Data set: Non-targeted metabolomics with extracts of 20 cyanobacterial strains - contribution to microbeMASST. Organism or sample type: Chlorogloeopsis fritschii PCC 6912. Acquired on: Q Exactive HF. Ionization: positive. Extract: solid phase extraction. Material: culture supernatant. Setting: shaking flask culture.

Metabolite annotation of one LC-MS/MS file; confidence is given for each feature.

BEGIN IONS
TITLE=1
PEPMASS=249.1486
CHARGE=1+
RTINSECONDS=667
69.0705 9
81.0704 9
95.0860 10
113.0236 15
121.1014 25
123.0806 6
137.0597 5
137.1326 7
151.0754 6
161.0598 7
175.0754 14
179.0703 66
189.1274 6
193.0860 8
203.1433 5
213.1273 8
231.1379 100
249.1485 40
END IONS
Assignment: Likely formula C15H20O3 ([M+H]+, ion C15H21O3+). Confidence 0.77.
Annotated peaks: 69.0705 C5H9+; 81.0704 C6H9+; 95.0860 C7H11+; 113.0236 C5H5O3+; 121.1014 C9H13+; 123.0806 C8H11O+; 137.0597 C8H9O2+; 137.1326 C10H17+; 151.0754 C9H11O2+; 161.0598 C10H9O2+; 175.0754 C11H11O2+; 179.0703 C10H11O3+; 189.1274 C13H17O+; 193.0860 C11H13O3+; 203.1433 C14H19O+; 213.1273 C15H17O+; 231.1379 C15H19O2+; 249.1485 C15H21O3+ precursor

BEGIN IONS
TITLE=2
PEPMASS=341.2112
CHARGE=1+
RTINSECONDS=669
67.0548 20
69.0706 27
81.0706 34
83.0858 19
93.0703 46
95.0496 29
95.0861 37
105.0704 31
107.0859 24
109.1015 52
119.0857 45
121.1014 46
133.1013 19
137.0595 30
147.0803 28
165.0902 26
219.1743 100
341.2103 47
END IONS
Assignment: The ion is C22H29O3+. Confidence 0.97.
Annotated peaks: 67.0548 C5H7+; 69.0706 C5H9+; 81.0706 C6H9+; 83.0858 C6H11+; 93.0703 C7H9+; 95.0496 C6H7O+; 95.0861 C7H11+; 105.0704 C8H9+; 107.0859 C8H11+; 109.1015 C8H13+; 119.0857 C9H11+; 121.1014 C9H13+; 133.1013 C10H13+; 137.0595 C8H9O2+; 147.0803 C10H11O+; 219.1743 C15H23O+; 341.2103 C22H29O3+ precursor

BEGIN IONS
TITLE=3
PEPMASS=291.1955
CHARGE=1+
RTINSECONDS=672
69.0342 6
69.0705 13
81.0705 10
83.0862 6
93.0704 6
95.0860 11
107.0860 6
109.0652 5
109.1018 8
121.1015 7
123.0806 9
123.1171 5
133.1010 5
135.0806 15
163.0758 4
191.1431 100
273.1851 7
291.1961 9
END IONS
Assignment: The ion is C18H27O3+. Confidence 1.00.
Annotated peaks: 69.0342 C4H5O+; 69.0705 C5H9+; 81.0705 C6H9+; 83.0862 C6H11+; 93.0704 C7H9+; 95.0860 C7H11+; 107.0860 C8H11+; 109.0652 C7H9O+; 109.1018 C8H13+; 121.1015 C9H13+; 123.0806 C8H11O+; 123.1171 C9H15+; 133.1010 C10H13+; 135.0806 C9H11O+; 163.0758 C10H11O2+; 191.1431 C13H19O+; 273.1851 C18H25O2+; 291.1961 C18H27O3+ precursor

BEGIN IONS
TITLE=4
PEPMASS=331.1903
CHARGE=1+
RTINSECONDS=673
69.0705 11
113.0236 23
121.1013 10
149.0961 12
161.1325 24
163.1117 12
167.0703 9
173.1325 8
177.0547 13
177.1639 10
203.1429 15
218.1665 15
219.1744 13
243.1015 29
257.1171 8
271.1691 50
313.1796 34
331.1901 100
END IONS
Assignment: The ion is C20H27O4+. Confidence 0.99.
Annotated peaks: 69.0705 C5H9+; 113.0236 C5H5O3+; 121.1013 C9H13+; 149.0961 C10H13O+; 161.1325 C12H17+; 163.1117 C11H15O+; 167.0703 C9H11O3+; 173.1325 C13H17+; 177.0547 C10H9O3+; 177.1639 C13H21+; 203.1429 C14H19O+; 218.1665 C15H22O+•; 219.1744 C15H23O+; 243.1015 C15H15O3+; 257.1171 C16H17O3+; 271.1691 C18H23O2+; 331.1901 C20H27O4+ precursor

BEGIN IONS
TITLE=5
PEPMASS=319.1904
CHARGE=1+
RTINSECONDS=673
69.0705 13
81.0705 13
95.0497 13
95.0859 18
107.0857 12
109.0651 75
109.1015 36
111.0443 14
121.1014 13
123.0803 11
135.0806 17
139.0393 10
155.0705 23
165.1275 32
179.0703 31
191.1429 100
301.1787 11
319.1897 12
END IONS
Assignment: The ion is C19H27O4+. Confidence 0.99.
Annotated peaks: 69.0705 C5H9+; 81.0705 C6H9+; 95.0497 C6H7O+; 95.0859 C7H11+; 107.0857 C8H11+; 109.0651 C7H9O+; 109.1015 C8H13+; 111.0443 C6H7O2+; 121.1014 C9H13+; 123.0803 C8H11O+; 135.0806 C9H11O+; 139.0393 C7H7O3+; 155.0705 C8H11O3+; 165.1275 C11H17O+; 179.0703 C10H11O3+; 191.1429 C13H19O+; 319.1897 C19H27O4+ precursor

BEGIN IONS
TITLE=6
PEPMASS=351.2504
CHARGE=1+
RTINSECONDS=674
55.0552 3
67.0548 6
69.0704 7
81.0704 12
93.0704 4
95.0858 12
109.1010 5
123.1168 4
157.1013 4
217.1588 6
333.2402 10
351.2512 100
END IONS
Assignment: The ion is C19H36NaO4+. This ion alone may not settle the call. Confidence 0.91.
Annotated peaks: 55.0552 C4H7+; 67.0548 C5H7+; 69.0704 C5H9+; 81.0704 C6H9+; 93.0704 C7H9+; 95.0858 C7H11+; 109.1010 C8H13+; 123.1168 C9H15+; 157.1013 C12H13+; 333.2402 C19H34NaO3+; 351.2512 C19H36NaO4+ precursor

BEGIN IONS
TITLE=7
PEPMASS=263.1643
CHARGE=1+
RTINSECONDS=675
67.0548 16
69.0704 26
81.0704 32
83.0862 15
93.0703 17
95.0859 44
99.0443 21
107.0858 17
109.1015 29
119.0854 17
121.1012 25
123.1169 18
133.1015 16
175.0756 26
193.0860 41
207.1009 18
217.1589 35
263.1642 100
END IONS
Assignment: The ion is C16H23O3+. Confidence 1.00.
Annotated peaks: 67.0548 C5H7+; 69.0704 C5H9+; 81.0704 C6H9+; 83.0862 C6H11+; 93.0703 C7H9+; 95.0859 C7H11+; 99.0443 C5H7O2+; 107.0858 C8H11+; 109.1015 C8H13+; 119.0854 C9H11+; 121.1012 C9H13+; 123.1169 C9H15+; 133.1015 C10H13+; 175.0756 C11H11O2+; 193.0860 C11H13O3+; 217.1589 C15H21O+; 263.1642 C16H23O3+ precursor
Chance of each structure for C16H24O4 [M+H-H2O]+: 16% CC1CCCC=CC2CC(O)CC2C(O)C=CC(=O)O1; 84% not listed

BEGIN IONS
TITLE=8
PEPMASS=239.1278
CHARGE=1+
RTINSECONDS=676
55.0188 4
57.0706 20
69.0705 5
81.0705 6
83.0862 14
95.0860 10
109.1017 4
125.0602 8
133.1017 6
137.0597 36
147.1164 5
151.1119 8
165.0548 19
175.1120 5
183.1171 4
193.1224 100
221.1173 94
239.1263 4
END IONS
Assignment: Likely formula C13H18O4 ([M+H]+, ion C13H19O4+). Confidence 0.96.
Annotated peaks: 57.0706 C4H9+; 69.0705 C5H9+; 81.0705 C6H9+; 83.0862 C6H11+; 95.0860 C7H11+; 109.1017 C8H13+; 125.0602 C7H9O2+; 133.1017 C10H13+; 137.0597 C8H9O2+; 147.1164 C11H15+; 151.1119 C10H15O+; 165.0548 C9H9O3+; 175.1120 C12H15O+; 193.1224 C12H17O2+; 221.1173 C13H17O3+; 239.1263 C13H19O4+ precursor
